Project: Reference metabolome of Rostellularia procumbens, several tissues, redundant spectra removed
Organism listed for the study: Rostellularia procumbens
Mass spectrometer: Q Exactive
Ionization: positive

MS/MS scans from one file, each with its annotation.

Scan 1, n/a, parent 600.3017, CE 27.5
{403.212, 31%} C23H31O6+
{385.201, 36%}
{370.177, 11%}
{217.122, 4%} C14H17O2+
{203.107, 4%} C13H15O2+
{191.107, 4%} C12H15O2+
{189.091, 3%}
{181.086, 60%} C10H13O3+
{177.091, 9%} C11H13O2+
{166.063, 9%}
{165.091, 5%} C10H13O2+
{163.075, 4%}
{151.075, 100%} C9H11O2+
{148.052, 6%}
{136.052, 5%}
{107.050, 5%} C7H7O+
{91.055, 3%}
Identity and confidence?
Likely formula C29H42O12 ([M+NH4]+, ion C29H46NO12+). Class: Lignan glycosides.

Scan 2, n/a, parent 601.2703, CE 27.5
{325.113, 9%} C12H21O10+
{295.102, 8%} C11H19O9+
{259.081, 4%} C11H15O7+
{163.060, 25%} C6H11O5+
{145.050, 42%} C6H9O4+
{133.050, 7%} C5H9O4+
{127.112, 45%} C8H15O+
{127.039, 23%} C6H7O3+
{115.039, 22%} C5H7O3+
{109.102, 68%} C8H13+
{109.029, 8%} C6H5O2+
{99.044, 4%}
{97.029, 43%} C5H5O2+
{91.039, 3%}
{86.097, 4%}
{85.065, 13%} C5H9O+
{85.029, 100%} C4H5O2+
{84.081, 3%}
{83.086, 7%} C6H11+
{81.070, 5%} C6H9+
{81.034, 7%} C5H5O+
{73.029, 21%} C3H5O2+
{71.050, 3%}
{70.066, 4%}
{69.034, 25%} C4H5O+
{67.055, 52%} C5H7+
{61.029, 12%} C2H5O2+
{57.034, 12%} C3H5O+
What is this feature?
The ion is C25H45O16+.

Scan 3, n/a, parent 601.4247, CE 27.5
{601.424, 38%} precursor
{583.409, 11%}
{521.357, 21%}
{491.352, 10%} C33H47O3+
{353.244, 8%}
{352.239, 7%}
{222.157, 8%}
{221.153, 100%} C14H21O2+
{203.144, 11%} C14H19O+
{181.123, 8%} C11H17O2+
{171.117, 7%} C13H15+
{165.091, 27%} C10H13O2+
{159.117, 9%} C12H15+
{157.102, 13%} C12H13+
{151.075, 8%} C9H11O2+
{147.080, 9%} C10H11O+
{145.101, 20%} C11H13+
{143.085, 10%} C11H11+
{135.117, 8%} C10H15+
{135.081, 7%} C9H11O+
{133.101, 17%} C10H13+
{131.086, 9%} C10H11+
{123.081, 10%} C8H11O+
{121.101, 15%} C9H13+
{119.086, 28%} C9H11+
{117.070, 8%} C9H9+
{109.102, 10%} C8H13+
{107.086, 16%} C8H11+
{105.070, 33%} C8H9+
{95.086, 14%} C7H11+
{95.050, 9%} C6H7O+
{93.070, 21%} C7H9+
{91.055, 21%} C7H7+
{81.070, 18%} C6H9+
{79.055, 13%} C6H7+
{67.055, 15%} C5H7+
Best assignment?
The ion is C40H57O4+.

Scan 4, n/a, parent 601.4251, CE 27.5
{233.154, 26%} C15H21O2+
{211.149, 22%} C16H19+
{209.133, 29%} C16H17+
{197.133, 28%} C15H17+
{195.117, 24%} C15H15+
{185.133, 22%} C14H17+
{183.117, 32%} C14H15+
{171.117, 41%} C13H15+
{169.101, 28%} C13H13+
{167.107, 50%} C10H15O2+
{159.117, 36%} C12H15+
{157.101, 58%} C12H13+
{149.096, 23%} C10H13O+
{147.117, 30%} C11H15+
{145.101, 73%} C11H13+
{143.086, 49%} C11H11+
{135.117, 23%} C10H15+
{133.101, 54%} C10H13+
{131.086, 42%} C10H11+
{121.102, 72%} C9H13+
{119.086, 100%} C9H11+
{117.070, 27%} C9H9+
{109.102, 36%} C8H13+
{107.086, 77%} C8H11+
{105.070, 98%} C8H9+
{95.086, 48%} C7H11+
{95.050, 36%} C6H7O+
{93.071, 81%} C7H9+
{91.055, 67%} C7H7+
{83.086, 22%} C6H11+
{83.050, 24%} C5H7O+
{81.071, 61%} C6H9+
{79.055, 40%} C6H7+
{69.071, 28%} C5H9+
{67.055, 41%} C5H7+
{55.055, 29%} C4H7+
What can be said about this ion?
The ion is C40H57O4+. Class: Prenol lipids.

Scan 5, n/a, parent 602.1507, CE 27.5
{338.075, 4%}
{337.070, 100%} C19H13O6+
{319.060, 33%} C19H11O5+
{301.216, 6%}
{293.081, 15%} C18H13O4+
{291.065, 10%} C18H11O4+
{283.206, 5%}
{275.070, 21%} C18H11O3+
{263.070, 14%} C17H11O3+
{247.076, 15%} C17H11O2+
{235.075, 12%} C16H11O2+
{231.050, 6%} C9H11O7+
{217.065, 11%} C16H9O+
{189.070, 9%} C15H9+
{159.029, 9%} C6H7O5+
{145.049, 9%} C6H9O4+
{127.039, 28%} C6H7O3+
{120.081, 5%}
{109.029, 17%} C6H5O2+
{105.070, 5%} C8H9+
{105.019, 10%} C3H5O4+
{99.045, 7%} C5H7O2+
{97.029, 11%} C5H5O2+
{91.055, 4%}
{87.008, 11%} C3H3O3+
{85.029, 32%} C4H5O2+
{81.071, 5%} C6H9+
{81.034, 15%} C5H5O+
{79.055, 3%}
{69.034, 15%} C4H5O+
{55.019, 4%} C3H3O+
Identity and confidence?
Likely formula C28H24O14 ([M+NH4]+, ion C28H28NO14+).
Candidates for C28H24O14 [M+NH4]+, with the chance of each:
O=C(O)CC(=O)OCC1OC(Oc2c(O)cc3c4c(ccc(-c5ccccc5)c24)C(=O)OC3C(=O)O)C(O)C(O)C1O (in silico) (0.09)
O=C(O)CC(=O)OCC1OC(Oc2c(O)ccc3cc4c(c(-c5ccc6c(c5)OCO6)c23)COC4=O)C(O)C(O)C1O (in silico) (0.07)
something else (0.84)

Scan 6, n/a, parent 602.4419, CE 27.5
{293.211, 78%} C18H29O3+
{275.201, 75%} C18H27O2+
{257.190, 11%} C18H25O+
{223.133, 56%} C13H19O3+
{189.113, 9%} C9H17O4+
{163.112, 29%} C11H15O+
{159.117, 7%} C12H15+
{149.096, 24%} C10H13O+
{147.117, 10%} C11H15+
{145.101, 24%} C11H13+
{135.117, 9%} C10H15+
{133.101, 14%} C10H13+
{131.086, 11%} C10H11+
{125.096, 11%} C8H13O+
{123.081, 9%} C8H11O+
{121.102, 11%} C9H13+
{121.066, 9%} C8H9O+
{119.086, 21%} C9H11+
{109.101, 10%} C8H13+
{109.065, 10%} C7H9O+
{107.086, 22%} C8H11+
{107.049, 12%} C7H7O+
{105.070, 25%} C8H9+
{97.102, 10%} C7H13+
{97.065, 7%} C6H9O+
{95.086, 24%} C7H11+
{95.050, 100%} C6H7O+
{93.071, 23%} C7H9+
{91.055, 29%} C7H7+
{83.086, 24%} C6H11+
{81.071, 35%} C6H9+
{81.034, 9%} C5H5O+
{79.055, 26%} C6H7+
{69.071, 17%} C5H9+
{67.055, 30%} C5H7+
{55.055, 23%} C4H7+
What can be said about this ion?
The ion is C36H60NO6+.

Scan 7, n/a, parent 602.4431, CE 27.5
{293.211, 66%} C18H29O3+
{277.216, 19%} C18H29O2+
{275.200, 100%} C18H27O2+
{257.188, 14%}
{223.132, 17%} C13H19O3+
{222.158, 24%}
{221.153, 38%} C14H21O2+
{219.175, 72%} C15H23O+
{165.091, 24%} C10H13O2+
{163.112, 23%} C11H15O+
{159.117, 17%} C12H15+
{149.096, 25%} C10H13O+
{147.118, 17%} C11H15+
{147.081, 22%} C10H11O+
{145.101, 28%} C11H13+
{135.116, 14%} C10H15+
{133.101, 22%} C10H13+
{131.086, 25%} C10H11+
{121.101, 20%} C9H13+
{119.086, 24%} C9H11+
{109.102, 15%} C8H13+
{109.065, 12%} C7H9O+
{107.086, 40%} C8H11+
{107.050, 17%} C7H7O+
{105.070, 43%} C8H9+
{95.086, 32%} C7H11+
{95.049, 33%} C6H7O+
{93.070, 51%} C7H9+
{91.055, 41%} C7H7+
{86.097, 20%}
{83.086, 17%} C6H11+
{81.070, 42%} C6H9+
{79.055, 38%} C6H7+
{70.065, 20%}
{67.055, 38%} C5H7+
{55.055, 26%} C4H7+
Identity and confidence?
The ion is C36H60NO6+.

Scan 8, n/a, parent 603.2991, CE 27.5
{603.299, 100%} precursor
{441.246, 1%} C21H38NaO8+
{426.255, 1%}
{425.251, 18%} C21H38NaO7+
{424.240, 1%}
{423.291, 1%}
{423.235, 12%} C21H36NaO7+
{203.053, 1%} C6H12NaO6+
{201.039, 1%}
{132.102, 1%}
{127.039, 1%}
{109.029, 1%}
{95.050, 1%}
{91.054, 1%}
{85.029, 1%} C4H5O2+
{69.034, 1%}
Best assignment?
Likely formula C27H48O13 ([M+Na]+, ion C27H48NaO13+).
Candidates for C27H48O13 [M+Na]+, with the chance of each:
C=CC(C)(CCC=C(C)CCC(OC1OC(CO)C(O)C(O)C1O)C(C)(C)O)OC1OC(CO)C(O)C(O)C1O (in silico) (0.13)
C=CC(C)(CCC=C(C)CCC(O)C(C)(C)OC1OC(CO)C(O)C(O)C1O)OC1OC(CO)C(O)C(O)C1O (in silico) (0.05)
something else (0.82)

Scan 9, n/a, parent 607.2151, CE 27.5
{607.215, 100%} precursor
{445.159, 1%}
{380.689, 1%}
{377.225, 1%}
{355.115, 6%} C18H20NaO6+
{324.099, 1%} C19H16O5+•
{315.042, 1%}
{299.055, 8%} C16H11O6+
{224.114, 1%}
{215.758, 1%}
{156.176, 1%}
{121.029, 1%} C7H5O2+
{70.066, 1%}
What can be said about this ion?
The ion is C31H36NaO11+.

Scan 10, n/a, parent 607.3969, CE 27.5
{607.397, 100%} precursor
{495.347, 1%} C32H47O4+
{381.297, 1%} C21H42NaO4+
{315.194, 1%} C18H28NaO3+
{93.070, 1%} C7H9+
Best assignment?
The ion is C36H56NaO6+.

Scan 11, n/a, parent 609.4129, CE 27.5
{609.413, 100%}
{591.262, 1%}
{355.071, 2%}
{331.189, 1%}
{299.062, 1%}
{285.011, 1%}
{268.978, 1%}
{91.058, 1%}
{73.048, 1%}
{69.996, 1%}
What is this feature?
Unassigned.

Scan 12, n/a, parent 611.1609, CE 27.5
{318.069, 4%}
{317.065, 100%} C16H13O7+
{302.042, 11%} C15H10O7+•
{285.039, 4%}
{274.047, 3%}
{153.018, 5%} C7H5O4+
{133.050, 5%} C5H9O4+
{115.039, 5%} C5H7O3+
{97.029, 6%} C5H5O2+
{87.045, 5%} C4H7O2+
{85.029, 6%} C4H5O2+
{69.034, 8%} C4H5O+
Best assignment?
The ion is C27H31O16+. Class: Flavonoids.

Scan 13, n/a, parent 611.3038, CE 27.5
{611.306, 100%} precursor
{567.315, 16%} C28H48NaO10+ (CO2 lost)
{567.240, 1%}
{525.304, 2%} C26H46NaO9+ (C3H2O3 lost)
{523.255, 2%} C27H39O10+ (C2H9NaO2 lost)
{407.114, 1%}
{363.251, 13%} C20H36NaO4+
{356.071, 2%}
{355.072, 1%}
{347.256, 19%} C20H36NaO3+
{345.240, 32%} C20H34NaO3+
{315.052, 1%}
{289.053, 7%} C9H14NaO9+
{287.038, 1%} C9H12NaO9+
{285.010, 1%}
{277.175, 1%}
{245.064, 2%} C8H14NaO7+
{237.031, 1%}
{201.055, 1%}
{137.024, 1%}
{129.070, 1%}
{127.039, 1%}
{105.070, 1%} C8H9+
{93.071, 1%}
{91.058, 2%}
{85.029, 1%}
{81.070, 2%} C6H9+
{79.055, 1%}
{73.047, 1%}
{67.055, 1%}
{56.966, 1%}
What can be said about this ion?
Likely formula C29H48O12 ([M+Na]+, ion C29H48NaO12+).

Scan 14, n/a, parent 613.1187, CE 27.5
{365.065, 100%} C20H13O7+
{347.055, 13%} C20H11O6+
{335.055, 46%} C19H11O6+
{321.075, 23%} C19H13O5+
{320.068, 3%}
{319.060, 5%} C19H11O5+
{317.044, 5%}
{307.060, 6%} C18H11O5+
{291.065, 44%} C18H11O4+
{289.050, 10%}
{275.072, 4%}
{263.070, 29%} C17H11O3+
{262.062, 4%}
{261.055, 13%} C17H9O3+
{245.060, 3%}
{235.075, 18%} C16H11O2+
{233.060, 24%} C16H9O2+
{217.065, 5%} C16H9O+
{207.081, 3%}
{205.065, 14%} C15H9O+
{189.070, 4%}
{159.029, 3%}
{127.039, 12%} C6H7O3+
{109.029, 10%} C6H5O2+
{97.029, 7%} C5H5O2+
{87.008, 6%} C3H3O3+
{85.029, 12%} C4H5O2+
{81.034, 10%} C5H5O+
{69.034, 9%} C4H5O+
What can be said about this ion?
Likely formula C29H24O15 ([M+H]+, ion C29H25O15+). Class: Lignan glycosides.

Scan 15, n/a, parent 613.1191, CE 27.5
{365.066, 81%} C20H13O7+
{347.055, 79%} C20H11O6+
{335.055, 100%} C19H11O6+
{321.076, 13%} C19H13O5+
{319.060, 20%} C19H11O5+
{317.044, 22%}
{307.060, 49%} C18H11O5+
{291.065, 12%} C18H11O4+
{289.049, 51%}
{279.065, 5%}
{263.070, 10%} C17H11O3+
{261.055, 44%} C17H9O3+
{233.060, 26%} C16H9O2+
{231.047, 4%}
{205.065, 5%} C15H9O+
{159.029, 6%} C6H7O5+
{145.050, 6%} C6H9O4+
{127.039, 18%} C6H7O3+
{109.029, 16%} C6H5O2+
{105.018, 7%} C3H5O4+
{99.044, 4%} C5H7O2+
{97.029, 14%} C5H5O2+
{87.008, 12%} C3H3O3+
{85.029, 24%} C4H5O2+
{81.034, 13%} C5H5O+
{73.029, 3%}
{69.034, 9%} C4H5O+
{55.019, 3%}
{53.039, 6%} C4H5+
Identity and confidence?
Likely formula C29H24O15 ([M+H]+, ion C29H25O15+).

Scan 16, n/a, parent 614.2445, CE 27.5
{319.070, 4%}
{318.069, 4%}
{281.102, 23%} C14H17O6+
{263.091, 100%} C14H15O5+
{235.060, 5%}
{233.081, 4%} C13H13O4+
{231.065, 5%} C13H11O4+
{217.086, 9%} C13H13O3+
{204.078, 12%} C12H12O3+•
{203.070, 8%} C12H11O3+
{187.075, 6%} C12H11O2+
{185.060, 7%} C12H9O2+
{173.060, 9%} C11H9O2+
{159.081, 14%} C11H11O+
{157.065, 8%} C11H9O+
{145.065, 7%} C10H9O+
{144.057, 6%}
{131.086, 10%} C10H11+
{129.070, 6%} C10H9+
{117.070, 4%} C9H9+
{91.055, 4%} C7H7+
{85.029, 5%} C4H5O2+
Annotation?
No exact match. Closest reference: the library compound, COc1cc(C2c3cc(OC)c(OC4OC(CO)C(O)C(O)C4O)c(OC)c3CC(CO)C2CO)cc(OC)c1O ([M+NH4]+ 600.2651), shifted by +13.9793 (+O -H2). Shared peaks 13, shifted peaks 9. Formula C28H36O14, [M+NH4]+. Probably CH2 oxidized to a carbonyl; the site is not known. Treat the relationship as a lead only.

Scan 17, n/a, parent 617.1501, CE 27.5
{247.060, 55%} C13H11O5+
{231.065, 55%} C13H11O4+
{229.050, 12%} C13H9O4+
{217.049, 5%} C12H9O4+
{201.055, 83%} C12H9O3+
{199.039, 10%} C12H7O3+
{187.039, 4%} C11H7O3+
{185.060, 9%} C12H9O2+
{173.060, 21%} C11H9O2+
{171.044, 16%} C11H7O2+
{161.060, 5%} C10H9O2+
{159.044, 8%} C10H7O2+
{159.029, 4%} C6H7O5+
{157.065, 39%} C11H9O+
{155.060, 5%}
{148.112, 4%}
{145.065, 20%} C10H9O+
{145.050, 3%}
{143.049, 13%} C10H7O+
{135.044, 7%} C8H7O2+
{131.049, 6%} C9H7O+
{129.070, 100%} C10H9+
{128.062, 17%} C10H8+•
{127.039, 11%} C6H7O3+
{117.070, 50%} C9H9+
{115.054, 18%} C9H7+
{109.029, 9%} C6H5O2+
{105.019, 4%} C3H5O4+
{99.044, 3%}
{97.029, 7%} C5H5O2+
{87.008, 8%} C3H3O3+
{85.029, 13%} C4H5O2+
{81.034, 11%} C5H5O+
{69.034, 9%} C4H5O+
Annotation?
Tentative composition C29H29O15+.

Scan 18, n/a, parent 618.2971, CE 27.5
{325.113, 20%} C12H21O10+
{295.103, 15%} C11H19O9+
{289.165, 3%}
{289.091, 3%}
{259.081, 8%} C11H15O7+
{241.071, 4%} C11H13O6+
{193.086, 3%}
{163.060, 31%} C6H11O5+
{145.050, 50%} C6H9O4+
{133.050, 8%} C5H9O4+
{127.112, 79%} C8H15O+
{127.039, 26%} C6H7O3+
{115.040, 27%} C5H7O3+
{109.102, 95%} C8H13+
{109.029, 10%} C6H5O2+
{99.045, 5%} C5H7O2+
{97.029, 46%} C5H5O2+
{91.040, 5%} C3H7O3+
{87.045, 5%} C4H7O2+
{85.066, 18%} C5H9O+
{85.029, 100%} C4H5O2+
{83.086, 6%} C6H11+
{81.071, 6%} C6H9+
{81.034, 7%} C5H5O+
{73.029, 32%} C3H5O2+
{71.050, 3%}
{70.066, 6%}
{69.034, 27%} C4H5O+
{67.055, 76%} C5H7+
{61.029, 10%} C2H5O2+
{57.034, 20%} C3H5O+
{55.019, 3%}
What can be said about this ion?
Likely formula C25H44O16 ([M+NH4]+, ion C25H48NO16+).
